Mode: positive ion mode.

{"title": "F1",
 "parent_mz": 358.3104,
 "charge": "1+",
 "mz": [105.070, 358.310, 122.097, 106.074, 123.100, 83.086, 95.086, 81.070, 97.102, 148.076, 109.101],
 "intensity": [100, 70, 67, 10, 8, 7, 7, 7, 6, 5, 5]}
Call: C24H40NO+; most likely C24H39NO as [M+H]+. No structure assigned. (p = 0.94). RT 5.8 min.
Peak assignments: m/z 81.070 C6H9+ | m/z 83.086 C6H11+ | m/z 95.086 C7H11+ | m/z 97.102 C7H13+ | m/z 105.070 C8H9+ | m/z 109.101 C8H13+ | m/z 122.097 C8H12N+ | m/z 148.076 C9H10NO+ | m/z 358.310 C24H40NO+ (precursor)

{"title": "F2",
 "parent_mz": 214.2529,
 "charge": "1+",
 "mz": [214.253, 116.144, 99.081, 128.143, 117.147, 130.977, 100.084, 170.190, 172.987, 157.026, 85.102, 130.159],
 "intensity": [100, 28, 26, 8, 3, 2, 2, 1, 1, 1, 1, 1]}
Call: Composition C14H32N+; not identified further. Likely class: Organonitrogen compounds. (p = 0.93). RT 7.7 min.
Peak assignments: m/z 85.102 C6H13+ | m/z 116.144 C7H18N+ (C7H14 lost) | m/z 128.143 C8H18N+ (C6H14 lost) | m/z 130.159 C8H20N+ (C6H12 lost) | m/z 170.190 C11H24N+ (C3H8 lost) | m/z 214.253 C14H32N+ (precursor)

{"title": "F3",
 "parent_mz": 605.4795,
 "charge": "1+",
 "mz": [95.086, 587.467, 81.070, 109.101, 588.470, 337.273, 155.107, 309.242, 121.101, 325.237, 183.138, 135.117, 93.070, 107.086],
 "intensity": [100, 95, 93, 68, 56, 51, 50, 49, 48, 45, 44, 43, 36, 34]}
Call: C37H65O6+ fits the precursor and fragments; [M+H]+ of C37H64O6. Structure not assigned. RT 5.9 min.
Peak assignments: m/z 81.070 C6H9+ | m/z 93.070 C7H9+ | m/z 95.086 C7H11+ | m/z 107.086 C8H11+ | m/z 109.101 C8H13+ | m/z 155.107 C9H15O2+ | m/z 183.138 C11H19O2+ | m/z 309.242 C19H33O3+ | m/z 325.237 C19H33O4+ | m/z 337.273 C21H37O3+ | m/z 587.467 C37H63O5+ (H2O lost)

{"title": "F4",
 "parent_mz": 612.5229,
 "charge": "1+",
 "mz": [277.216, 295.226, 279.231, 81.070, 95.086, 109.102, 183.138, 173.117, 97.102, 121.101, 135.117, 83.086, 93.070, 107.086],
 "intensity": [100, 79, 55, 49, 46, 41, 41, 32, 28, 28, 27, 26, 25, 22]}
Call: C36H70NO6+; most likely C36H66O6 as [M+NH4]+. No structure assigned. (p = 0.92). RT 6.3 min.
Peak assignments: m/z 81.070 C6H9+ | m/z 83.086 C6H11+ | m/z 93.070 C7H9+ | m/z 95.086 C7H11+ | m/z 97.102 C7H13+ | m/z 107.086 C8H11+ | m/z 109.102 C8H13+ | m/z 173.117 C9H17O3+ | m/z 183.138 C11H19O2+ | m/z 277.216 C18H29O2+ | m/z 279.231 C18H31O2+ | m/z 295.226 C18H31O3+

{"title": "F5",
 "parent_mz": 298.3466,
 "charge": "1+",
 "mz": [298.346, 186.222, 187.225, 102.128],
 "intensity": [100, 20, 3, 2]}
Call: Composition C20H44N+; not identified further. (p = 0.97). RT 7.7 min.
Peak assignments: m/z 102.128 C6H16N+ | m/z 186.222 C12H28N+ | m/z 298.346 C20H44N+ (precursor)

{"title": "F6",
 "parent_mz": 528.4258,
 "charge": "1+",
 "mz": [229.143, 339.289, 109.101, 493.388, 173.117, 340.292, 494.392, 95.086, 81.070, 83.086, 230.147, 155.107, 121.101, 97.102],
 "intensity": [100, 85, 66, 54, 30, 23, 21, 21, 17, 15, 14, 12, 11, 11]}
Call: C30H58NO6+; most likely C30H54O6 as [M+NH4]+. No structure assigned. Likely class: Glycerolipids. (p = 0.97). RT 6.0 min.
Peak assignments: m/z 81.070 C6H9+ | m/z 83.086 C6H11+ | m/z 95.086 C7H11+ | m/z 97.102 C7H13+ | m/z 109.101 C8H13+ | m/z 155.107 C9H15O2+ | m/z 173.117 C9H17O3+ | m/z 229.143 C12H21O4+ | m/z 339.289 C21H39O3+ | m/z 493.388 C30H53O5+ (H2O + NH3 lost)

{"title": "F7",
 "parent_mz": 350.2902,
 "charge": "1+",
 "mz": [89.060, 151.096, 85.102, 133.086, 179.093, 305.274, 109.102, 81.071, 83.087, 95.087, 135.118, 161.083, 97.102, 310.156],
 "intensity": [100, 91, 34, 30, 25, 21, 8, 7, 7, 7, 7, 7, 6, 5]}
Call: C18H40NO5+; most likely C18H36O5 as [M+NH4]+. No structure assigned. (p = 0.96). RT 6.4 min.
Possible structures for C18H36O5 [M+NH4]+ (probability): CCCCCCCCCCCOCCOCCOCCOC=O (in silico) 0.15 | none of these 0.85
Peak assignments: m/z 81.071 C6H9+ | m/z 83.087 C6H11+ | m/z 85.102 C6H13+ | m/z 95.087 C7H11+ | m/z 97.102 C7H13+ | m/z 109.102 C8H13+ | m/z 151.096 C6H15O4+

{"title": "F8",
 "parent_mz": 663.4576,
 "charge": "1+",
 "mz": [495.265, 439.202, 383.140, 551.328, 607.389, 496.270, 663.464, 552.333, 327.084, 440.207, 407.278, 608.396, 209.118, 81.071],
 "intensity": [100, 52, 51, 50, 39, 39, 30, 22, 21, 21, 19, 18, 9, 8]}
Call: Level 2: Tris(2,4-di-tert-butylphenyl)phosphate | C42H63O4P | [M+H]+ | CC(C)(C)c1ccc(OP(=O)(Oc2ccc(C(C)(C)C)cc2C(C)(C)C)Oc2ccc(C(C)(C)C)cc2C(C)(C)C)c(C(C)(C)C)c1. (Organic acids and derivatives > Organic phosphoric acids and derivatives). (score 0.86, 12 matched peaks). RT 6.5 min.
Peak assignments: m/z 383.140 C22H24O4P+ | m/z 439.202 C26H32O4P+ | m/z 495.265 C30H40O4P+ | m/z 551.328 C34H48O4P+ | m/z 607.389 C38H56O4P+ (C4H8 lost)

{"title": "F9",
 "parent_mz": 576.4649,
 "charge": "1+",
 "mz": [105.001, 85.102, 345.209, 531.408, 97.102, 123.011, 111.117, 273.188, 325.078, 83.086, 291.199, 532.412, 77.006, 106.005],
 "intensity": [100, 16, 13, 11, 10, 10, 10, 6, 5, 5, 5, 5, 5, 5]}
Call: C32H66NO5S+; most likely C32H62O5S as [M+NH4]+. No structure assigned. (p = 0.92). RT 6.6 min.
Peak assignments: m/z 77.006 C2H5OS+ | m/z 83.086 C6H11+ | m/z 85.102 C6H13+ | m/z 97.102 C7H13+ | m/z 105.001 C3H5O2S+ | m/z 111.117 C8H15+ | m/z 123.011 C3H7O3S+ | m/z 273.188 C15H29O2S+ | m/z 291.199 C15H31O3S+ | m/z 531.408 C30H59O5S+ (C2H7N lost)

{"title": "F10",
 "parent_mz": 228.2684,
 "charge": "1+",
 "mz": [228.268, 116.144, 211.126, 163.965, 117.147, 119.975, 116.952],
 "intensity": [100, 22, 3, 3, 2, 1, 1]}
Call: Composition C15H34N+; not identified further. Likely class: Organonitrogen compounds. (p = 1.00). RT 6.8 min.
Peak assignments: m/z 116.144 C7H18N+ | m/z 228.268 C15H34N+ (precursor)

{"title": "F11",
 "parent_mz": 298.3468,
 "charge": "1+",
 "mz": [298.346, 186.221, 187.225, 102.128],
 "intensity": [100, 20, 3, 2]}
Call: Composition C20H44N+; not identified further. Likely class: Organonitrogen compounds. (p = 0.97). RT 7.0 min.
Peak assignments: m/z 102.128 C6H16N+ | m/z 186.221 C12H28N+ | m/z 298.346 C20H44N+ (precursor)

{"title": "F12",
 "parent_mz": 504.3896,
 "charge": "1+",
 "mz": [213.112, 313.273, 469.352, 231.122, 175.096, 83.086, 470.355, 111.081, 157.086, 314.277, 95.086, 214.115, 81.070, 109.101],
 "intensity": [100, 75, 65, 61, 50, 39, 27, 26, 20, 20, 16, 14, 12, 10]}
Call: C27H54NO7+; most likely C27H50O7 as [M+NH4]+. No structure assigned. Likely class: Glycerolipids. (p = 0.98). RT 5.7 min.
Peak assignments: m/z 81.070 C6H9+ | m/z 83.086 C6H11+ | m/z 95.086 C7H11+ | m/z 109.101 C8H13+ | m/z 111.081 C7H11O+ | m/z 157.086 C8H13O3+ | m/z 175.096 C8H15O4+ | m/z 213.112 C11H17O4+ | m/z 231.122 C11H19O5+ | m/z 313.273 C19H37O3+ | m/z 469.352 C27H49O6+ (H2O + NH3 lost)

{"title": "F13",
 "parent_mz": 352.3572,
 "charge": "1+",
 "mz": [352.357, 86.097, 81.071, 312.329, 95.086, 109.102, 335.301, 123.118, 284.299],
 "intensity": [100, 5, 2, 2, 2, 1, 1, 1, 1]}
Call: Composition C23H46NO+; not identified further. (p = 0.99). RT 6.6 min.
Peak assignments: m/z 86.097 C5H12N+ | m/z 95.086 C7H11+ | m/z 109.102 C8H13+ | m/z 123.118 C9H15+ | m/z 352.357 C23H46NO+ (precursor)

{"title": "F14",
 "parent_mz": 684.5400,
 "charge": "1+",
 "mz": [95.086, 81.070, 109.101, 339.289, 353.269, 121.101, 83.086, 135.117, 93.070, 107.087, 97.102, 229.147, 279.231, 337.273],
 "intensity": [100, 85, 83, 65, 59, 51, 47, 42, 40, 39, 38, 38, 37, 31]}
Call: Composition C39H74NO8+; not identified further. (p = 0.95). RT 6.0 min.
Peak assignments: m/z 81.070 C6H9+ | m/z 83.086 C6H11+ | m/z 93.070 C7H9+ | m/z 95.086 C7H11+ | m/z 97.102 C7H13+ | m/z 109.101 C8H13+ | m/z 229.147 C15H19NO+• | m/z 279.231 C18H31O2+ | m/z 337.273 C21H37O3+ | m/z 339.289 C21H39O3+ | m/z 353.269 C21H37O4+

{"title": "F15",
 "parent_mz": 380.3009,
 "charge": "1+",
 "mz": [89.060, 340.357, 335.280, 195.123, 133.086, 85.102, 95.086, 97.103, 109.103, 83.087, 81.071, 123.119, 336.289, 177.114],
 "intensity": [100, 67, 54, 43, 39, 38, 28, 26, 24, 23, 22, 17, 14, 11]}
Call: C19H42NO6+; most likely C19H38O6 as [M+NH4]+. No structure assigned. (p = 0.93). RT 6.2 min.
Peak assignments: m/z 85.102 C6H13+ | m/z 89.060 C4H9O2+ | m/z 95.086 C7H11+ | m/z 177.114 C11H15NO+• | m/z 195.123 C8H19O5+ | m/z 335.280 C18H39O5+ (CH3NO lost)

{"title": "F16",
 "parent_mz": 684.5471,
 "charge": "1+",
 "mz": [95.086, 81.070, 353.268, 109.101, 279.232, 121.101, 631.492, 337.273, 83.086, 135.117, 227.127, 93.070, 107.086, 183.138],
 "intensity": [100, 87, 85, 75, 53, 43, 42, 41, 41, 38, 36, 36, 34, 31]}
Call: C39H74NO8+; most likely C39H70O8 as [M+NH4]+. No structure assigned. (p = 0.92). RT 5.9 min.
Peak assignments: m/z 81.070 C6H9+ | m/z 83.086 C6H11+ | m/z 93.070 C7H9+ | m/z 95.086 C7H11+ | m/z 107.086 C8H11+ | m/z 109.101 C8H13+ | m/z 183.138 C11H19O2+ | m/z 227.127 C12H19O4+ | m/z 279.232 C18H31O2+ | m/z 337.273 C21H37O3+ | m/z 353.268 C21H37O4+ | m/z 631.492 C39H67O6+ (2 H2O + NH3 lost)

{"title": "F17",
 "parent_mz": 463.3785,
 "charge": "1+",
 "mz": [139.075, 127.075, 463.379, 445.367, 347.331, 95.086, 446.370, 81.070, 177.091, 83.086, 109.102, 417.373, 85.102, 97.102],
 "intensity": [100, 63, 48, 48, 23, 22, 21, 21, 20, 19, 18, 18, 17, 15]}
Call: Composition C29H51O4+; not identified further. (p = 0.99). RT 6.1 min.
Peak assignments: m/z 81.070 C6H9+ | m/z 83.086 C6H11+ | m/z 85.102 C6H13+ | m/z 95.086 C7H11+ | m/z 97.102 C7H13+ | m/z 109.102 C8H13+ | m/z 127.075 C7H11O2+ | m/z 139.075 C8H11O2+ | m/z 177.091 C11H13O2+ | m/z 347.331 C24H43O+ | m/z 417.373 C28H49O2+ (CH2O2 lost) | m/z 445.367 C29H49O3+ (H2O lost) | m/z 463.379 C29H51O4+ (precursor)

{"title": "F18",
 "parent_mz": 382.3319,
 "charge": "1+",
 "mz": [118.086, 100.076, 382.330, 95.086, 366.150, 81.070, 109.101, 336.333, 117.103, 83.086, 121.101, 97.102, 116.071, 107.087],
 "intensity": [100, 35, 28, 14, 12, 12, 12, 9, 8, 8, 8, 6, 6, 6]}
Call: C23H44NO3+; most likely C23H43NO3 as [M+H]+. No structure assigned. Likely class: Carboxylic acids and derivatives. (p = 0.92). RT 5.7 min.
Peak assignments: m/z 81.070 C6H9+ | m/z 83.086 C6H11+ | m/z 95.086 C7H11+ | m/z 97.102 C7H13+ | m/z 100.076 C5H10NO+ | m/z 109.101 C8H13+ | m/z 116.071 C5H10NO2+ | m/z 118.086 C5H12NO2+ | m/z 382.330 C23H44NO3+ (precursor)

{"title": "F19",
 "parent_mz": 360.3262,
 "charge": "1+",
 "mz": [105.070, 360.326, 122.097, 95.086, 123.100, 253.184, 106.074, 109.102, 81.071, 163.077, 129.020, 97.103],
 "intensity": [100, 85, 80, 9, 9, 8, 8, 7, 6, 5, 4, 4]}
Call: C24H42NO+; most likely C24H41NO as [M+H]+. No structure assigned. (p = 0.96). RT 5.9 min.
Possible structures for C24H41NO [M+H]+ (probability): C16 0 N-Acyl 2-phenylethylamine, CCCCCCCCCCCCCCCC(=O)NCCc1ccccc1 0.30 | none of these 0.70
Peak assignments: m/z 95.086 C7H11+ | m/z 105.070 C8H9+ | m/z 109.102 C8H13+ | m/z 122.097 C8H12N+ | m/z 360.326 C24H42NO+ (precursor)

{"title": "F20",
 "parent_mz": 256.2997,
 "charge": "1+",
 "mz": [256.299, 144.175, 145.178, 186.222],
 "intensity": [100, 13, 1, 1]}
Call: Composition C17H38N+; not identified further. Likely class: Organonitrogen compounds. (p = 1.00). RT 6.9 min.
Peak assignments: m/z 144.175 C9H22N+ | m/z 186.222 C12H28N+ (C5H10 lost) | m/z 256.299 C17H38N+ (precursor)

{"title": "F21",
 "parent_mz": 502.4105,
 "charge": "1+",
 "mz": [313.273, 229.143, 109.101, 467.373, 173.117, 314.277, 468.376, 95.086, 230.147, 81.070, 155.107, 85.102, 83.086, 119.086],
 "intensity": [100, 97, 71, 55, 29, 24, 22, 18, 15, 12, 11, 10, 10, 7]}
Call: Ion formula probably C28H56NO6+. RT 5.9 min.
Peak assignments: m/z 81.070 C6H9+ | m/z 83.086 C6H11+ | m/z 85.102 C6H13+ | m/z 95.086 C7H11+ | m/z 109.101 C8H13+ | m/z 119.086 C9H11+ | m/z 155.107 C9H15O2+ | m/z 173.117 C9H17O3+ | m/z 229.143 C12H21O4+ | m/z 313.273 C19H37O3+ | m/z 467.373 C28H51O5+ (H2O + NH3 lost)

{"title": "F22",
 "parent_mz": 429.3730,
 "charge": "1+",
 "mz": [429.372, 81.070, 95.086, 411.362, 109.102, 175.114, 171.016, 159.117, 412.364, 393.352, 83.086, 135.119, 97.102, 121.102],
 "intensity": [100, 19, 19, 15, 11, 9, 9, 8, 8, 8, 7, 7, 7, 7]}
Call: C29H49O2+; most likely C29H48O2 as [M+H]+. No structure assigned. Likely class: Steroids and steroid derivatives. (p = 0.91). RT 6.3 min.
Possible structures for C29H48O2 [M+H]+ (probability): CCC(CCC(C)C1CCC2C3C(=O)C=C4CC(O)CCC4(C)C3CCC12C)C(C)C 0.28 | CCC(CCC(C)C1CCC2C3C(C=O)=C4CC(O)CCC4(C)C3CCC12C)C(C)C 0.05 | Stigmastane-3,6-dione, CCC(CCC(C)C1CCC2C3CC(=O)C4CC(=O)CCC4(C)C3CCC12C)C(C)C 0.03 | none of these 0.64
Peak assignments: m/z 81.070 C6H9+ | m/z 83.086 C6H11+ | m/z 95.086 C7H11+ | m/z 97.102 C7H13+ | m/z 109.102 C8H13+ | m/z 159.117 C12H15+ | m/z 393.352 C29H45+ (2 H2O lost) | m/z 411.362 C29H47O+ (H2O lost) | m/z 429.372 C29H49O2+ (precursor)

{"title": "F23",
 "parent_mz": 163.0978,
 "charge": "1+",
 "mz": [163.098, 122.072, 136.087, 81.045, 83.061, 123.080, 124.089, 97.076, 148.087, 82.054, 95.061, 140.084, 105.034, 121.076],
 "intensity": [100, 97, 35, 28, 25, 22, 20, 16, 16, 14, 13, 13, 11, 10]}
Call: Composition C8H11N4+; not identified further. (p = 1.00). RT 6.6 min.
Peak assignments: m/z 81.045 C4H5N2+ (C4H6N2 lost) | m/z 83.061 C4H7N2+ (C4H4N2 lost) | m/z 95.061 C5H7N2+ (C3H4N2 lost) | m/z 97.076 C5H9N2+ (C3H2N2 lost) | m/z 121.076 C7H9N2+ (CH2N2 lost) | m/z 122.072 C6H8N3+ (C2H3N lost) | m/z 123.080 C6H9N3+• | m/z 136.087 C7H10N3+ (HCN lost) | m/z 163.098 C8H11N4+ (precursor)

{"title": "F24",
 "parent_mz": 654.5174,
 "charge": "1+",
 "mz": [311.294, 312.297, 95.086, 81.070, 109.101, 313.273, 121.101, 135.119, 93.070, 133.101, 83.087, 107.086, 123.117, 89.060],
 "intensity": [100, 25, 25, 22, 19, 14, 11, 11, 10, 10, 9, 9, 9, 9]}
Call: C34H72NO10+; most likely C34H68O10 as [M+NH4]+. No structure assigned. (p = 0.95). RT 6.0 min.
Possible structures for C34H68O10 [M+NH4]+ (probability): CCCCCCCCCCCCCCCCCC(=O)OCCOCCOCCOCCOCCOCCOCCOCCO 0.26 | none of these 0.74
Peak assignments: m/z 81.070 C6H9+ | m/z 93.070 C7H9+ | m/z 95.086 C7H11+ | m/z 107.086 C8H11+ | m/z 109.101 C8H13+ | m/z 123.117 C9H15+ | m/z 311.294 C20H39O2+ | m/z 313.273 C19H37O3+

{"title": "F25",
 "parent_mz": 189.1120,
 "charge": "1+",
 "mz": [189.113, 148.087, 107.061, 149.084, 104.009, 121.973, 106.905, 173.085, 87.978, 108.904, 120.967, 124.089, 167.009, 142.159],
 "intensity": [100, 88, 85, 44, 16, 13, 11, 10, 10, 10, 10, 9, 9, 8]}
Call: Composition C10H13N4+; not identified further. (p = 0.93). RT 6.8 min.
Peak assignments: m/z 107.061 C6H7N2+ (C4H6N2 lost) | m/z 148.087 C8H10N3+ (C2H3N lost) | m/z 189.113 C10H13N4+ (precursor)

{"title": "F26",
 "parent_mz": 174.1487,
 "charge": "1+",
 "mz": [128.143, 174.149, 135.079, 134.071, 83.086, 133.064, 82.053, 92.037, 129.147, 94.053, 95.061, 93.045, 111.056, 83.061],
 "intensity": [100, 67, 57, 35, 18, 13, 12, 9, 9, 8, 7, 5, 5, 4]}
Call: C9H20NO2+; most likely C9H19NO2 as [M+H]+. No structure assigned. Likely class: Carboxylic acids and derivatives. (p = 0.99). RT 6.6 min.
Peak assignments: m/z 83.086 C6H11+ (C3H9NO2 lost) | m/z 128.143 C8H18N+ (CH2O2 lost) | m/z 174.149 C9H20NO2+ (precursor)

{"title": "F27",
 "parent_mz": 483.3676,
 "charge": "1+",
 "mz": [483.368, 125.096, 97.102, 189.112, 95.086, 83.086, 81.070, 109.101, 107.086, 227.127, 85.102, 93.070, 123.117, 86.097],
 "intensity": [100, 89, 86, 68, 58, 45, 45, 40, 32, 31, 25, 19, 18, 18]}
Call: The ion is best explained as C28H51O6+. RT 5.8 min.
Peak assignments: m/z 81.070 C6H9+ | m/z 83.086 C6H11+ | m/z 85.102 C6H13+ | m/z 93.070 C7H9+ | m/z 95.086 C7H11+ | m/z 97.102 C7H13+ | m/z 107.086 C8H11+ | m/z 109.101 C8H13+ | m/z 123.117 C9H15+ | m/z 125.096 C8H13O+ | m/z 189.112 C9H17O4+ | m/z 227.127 C12H19O4+ | m/z 483.368 C28H51O6+ (precursor)

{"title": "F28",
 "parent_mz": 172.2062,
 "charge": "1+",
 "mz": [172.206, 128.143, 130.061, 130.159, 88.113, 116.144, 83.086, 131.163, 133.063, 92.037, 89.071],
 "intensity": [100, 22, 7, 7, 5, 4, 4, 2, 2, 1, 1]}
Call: C11H26N+; most likely C11H25N as [M+H]+. No structure assigned. Likely class: Organonitrogen compounds. (p = 0.92). RT 7.6 min.
Peak assignments: m/z 83.086 C6H11+ (C5H15N lost) | m/z 88.113 C5H14N+ (C6H12 lost) | m/z 116.144 C7H18N+ (C4H8 lost) | m/z 128.143 C8H18N+ (C3H8 lost) | m/z 130.159 C8H20N+ (C3H6 lost) | m/z 172.206 C11H26N+ (precursor)

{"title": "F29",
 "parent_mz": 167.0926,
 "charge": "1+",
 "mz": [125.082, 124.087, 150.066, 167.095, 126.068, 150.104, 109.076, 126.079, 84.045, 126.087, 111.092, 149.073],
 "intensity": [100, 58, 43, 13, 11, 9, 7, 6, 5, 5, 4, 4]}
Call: C7H11N4O+; most likely C7H10N4O as [M+H]+. No structure assigned. (p = 0.87). RT 6.4 min.
Possible structures for C7H10N4O [M+H]+ (probability): N-(2-amino-6-methylpyrimidin-4-yl)acetamide, CC(=O)Nc1cc(C)nc(N)n1 0.06 | CC(=O)Nc1nnc(C)c(C)n1 (in silico) 0.05 | none of these 0.89
Peak assignments: m/z 84.045 C4H6NO+ (C3H5N3 lost) | m/z 109.076 C6H9N2+ (CH2N2O lost) | m/z 111.092 C6H11N2+ (CN2O lost) | m/z 124.087 C6H10N3+ (HNCO lost) | m/z 125.082 C5H9N4+ (C2H2O lost) | m/z 150.066 C7H8N3O+ (NH3 lost) | m/z 167.095 C7H11N4O+ (precursor)

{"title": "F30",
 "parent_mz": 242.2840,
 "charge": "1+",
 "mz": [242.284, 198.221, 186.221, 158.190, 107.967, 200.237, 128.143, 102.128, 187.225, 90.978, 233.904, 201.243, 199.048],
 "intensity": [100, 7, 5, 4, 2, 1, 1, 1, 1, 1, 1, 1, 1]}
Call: Composition C16H36N+; not identified further. Likely class: Organonitrogen compounds. (p = 0.99). RT 6.8 min.
Peak assignments: m/z 102.128 C6H16N+ | m/z 128.143 C8H18N+ | m/z 158.190 C10H24N+ (C6H12 lost) | m/z 186.221 C12H28N+ (C4H8 lost) | m/z 198.221 C13H28N+ (C3H8 lost) | m/z 200.237 C13H30N+ (C3H6 lost) | m/z 242.284 C16H36N+ (precursor)

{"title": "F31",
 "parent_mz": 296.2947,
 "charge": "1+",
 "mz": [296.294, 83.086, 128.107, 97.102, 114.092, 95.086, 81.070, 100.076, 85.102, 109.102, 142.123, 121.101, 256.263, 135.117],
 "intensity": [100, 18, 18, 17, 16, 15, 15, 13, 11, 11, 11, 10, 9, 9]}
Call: C19H38NO+; most likely C19H37NO as [M+H]+. No structure assigned. (p = 0.79). RT 5.7 min.
Peak assignments: m/z 81.070 C6H9+ | m/z 83.086 C6H11+ | m/z 85.102 C6H13+ | m/z 95.086 C7H11+ | m/z 97.102 C7H13+ | m/z 100.076 C5H10NO+ | m/z 109.102 C8H13+ | m/z 114.092 C6H12NO+ | m/z 128.107 C7H14NO+ | m/z 142.123 C8H16NO+ | m/z 256.263 C16H34NO+ (C3H4 lost) | m/z 296.294 C19H38NO+ (precursor)

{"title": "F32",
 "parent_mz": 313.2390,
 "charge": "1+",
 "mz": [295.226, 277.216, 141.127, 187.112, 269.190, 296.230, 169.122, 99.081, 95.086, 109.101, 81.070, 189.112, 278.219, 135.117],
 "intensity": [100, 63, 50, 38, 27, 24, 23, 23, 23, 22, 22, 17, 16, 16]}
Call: Composition C18H33O4+; not identified further. (p = 1.00). RT 5.8 min.
Peak assignments: m/z 81.070 C6H9+ | m/z 95.086 C7H11+ | m/z 99.081 C6H11O+ | m/z 109.101 C8H13+ | m/z 141.127 C9H17O+ | m/z 169.122 C10H17O2+ | m/z 189.112 C9H17O4+ | m/z 277.216 C18H29O2+ (2 H2O lost) | m/z 295.226 C18H31O3+ (H2O lost)

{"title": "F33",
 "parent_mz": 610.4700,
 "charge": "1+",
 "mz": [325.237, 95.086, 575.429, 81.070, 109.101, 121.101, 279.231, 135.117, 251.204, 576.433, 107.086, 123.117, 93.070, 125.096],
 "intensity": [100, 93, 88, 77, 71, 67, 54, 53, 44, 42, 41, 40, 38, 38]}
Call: Composition C35H64NO7+; not identified further. (p = 0.99). RT 5.8 min.
Peak assignments: m/z 81.070 C6H9+ | m/z 93.070 C7H9+ | m/z 95.086 C7H11+ | m/z 107.086 C8H11+ | m/z 109.101 C8H13+ | m/z 123.117 C9H15+ | m/z 125.096 C8H13O+ | m/z 279.231 C18H31O2+ | m/z 325.237 C19H33O4+ | m/z 575.429 C35H59O6+ (H2O + NH3 lost)

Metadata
Source given for the study: Homo sapiens
Instrument: Q Exactive
Preparation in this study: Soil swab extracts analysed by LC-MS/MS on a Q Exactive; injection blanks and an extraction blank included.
This injection: time: 14 days since placement; material: soil beneath corpse left hip; setting: pine forest; health: post rupture; treatment: corpse decomposition
Title: Soil from Forensics Body Decomposition Project
Tags: Corpse, Swab, Decomposition
